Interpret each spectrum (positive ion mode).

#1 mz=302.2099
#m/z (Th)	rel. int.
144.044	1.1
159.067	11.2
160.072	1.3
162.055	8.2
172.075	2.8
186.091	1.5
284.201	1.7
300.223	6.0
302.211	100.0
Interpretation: Likely formula C19H27NO2 ([M+H]+, ion C19H28NO2+). Class: Quinolines and derivatives. Estimated probability 0.99. Elutes at 16.1 min.
Candidates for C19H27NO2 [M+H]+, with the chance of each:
CCCCCCCCCCc1cc(O)c2ccccc2[n+]1[O-] (in silico) 0.13
2-(10-hydroxydecyl)-1H-quinolin-4-one, O=c1cc(CCCCCCCCCCO)[nH]c2ccccc12 0.04
none of these 0.83
Assigned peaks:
302.211 = precursor
284.201 = C19H26NO+
186.091 = C12H12NO+
172.075 = C11H10NO+
162.055 = C9H8NO2+
159.067 = C10H9NO+•
144.044 = C9H6NO+

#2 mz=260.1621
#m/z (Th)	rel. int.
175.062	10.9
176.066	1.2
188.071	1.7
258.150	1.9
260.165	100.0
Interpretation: Likely formula C16H21NO2 ([M+H]+, ion C16H22NO2+). Class: Quinolines and derivatives. Estimated probability 0.92. Elutes at 16.1 min.
Candidates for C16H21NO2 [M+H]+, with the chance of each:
2-heptyl-3-hydroxy-4(1H)-Quinolone, CCCCCCCc1nc2ccccc2c(O)c1O 0.46
none of these 0.54
Assigned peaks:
260.165 = precursor
188.071 = C11H10NO2+
175.062 = C10H9NO2+•

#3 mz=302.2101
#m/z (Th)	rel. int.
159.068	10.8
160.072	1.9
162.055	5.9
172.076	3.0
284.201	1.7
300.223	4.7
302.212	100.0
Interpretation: Likely formula C19H27NO2 ([M+H]+, ion C19H28NO2+). Class: Quinolines and derivatives. Estimated probability 0.99. Elutes at 16.2 min.
Candidates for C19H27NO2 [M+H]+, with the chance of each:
CCCCCCCCCCc1cc(O)c2ccccc2[n+]1[O-] (in silico) 0.13
2-(10-hydroxydecyl)-1H-quinolin-4-one, O=c1cc(CCCCCCCCCCO)[nH]c2ccccc12 0.04
none of these 0.83
Assigned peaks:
302.212 = precursor
284.201 = C19H26NO+
172.076 = C11H10NO+
162.055 = C9H8NO2+
159.068 = C10H9NO+•

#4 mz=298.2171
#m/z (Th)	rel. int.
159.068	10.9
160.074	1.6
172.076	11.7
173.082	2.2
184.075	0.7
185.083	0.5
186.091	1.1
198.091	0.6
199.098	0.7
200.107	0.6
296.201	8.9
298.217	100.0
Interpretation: Level 3: C20H27NO | [M+H]+ | CCCCCCCCC=CCc1cc(=O)c2ccccc2[nH]1 or isomer Chain isomers are possible. Elutes at 16.3 min.
Assigned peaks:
298.217 = precursor
200.107 = C13H14NO+
198.091 = C13H12NO+
186.091 = C12H12NO+
184.075 = C12H10NO+
172.076 = C11H10NO+
159.068 = C10H9NO+•

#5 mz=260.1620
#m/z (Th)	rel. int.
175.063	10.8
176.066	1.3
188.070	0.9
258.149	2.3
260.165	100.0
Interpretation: Likely formula C16H21NO2 ([M+H]+, ion C16H22NO2+). Class: Quinolines and derivatives. Estimated probability 0.92. Elutes at 16.4 min.
Candidates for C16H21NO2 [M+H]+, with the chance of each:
2-heptyl-3-hydroxy-4(1H)-Quinolone, CCCCCCCc1nc2ccccc2c(O)c1O 0.39
none of these 0.61
Assigned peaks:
260.165 = precursor
188.070 = C11H10NO2+
175.063 = C10H9NO2+•

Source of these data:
Organism or sample type: Pseudomonas aeruginosa
Instrument: maXis
Strain: PA14
Study: Pseudomonas aeruginosa pooled metabolite extracts
Accession: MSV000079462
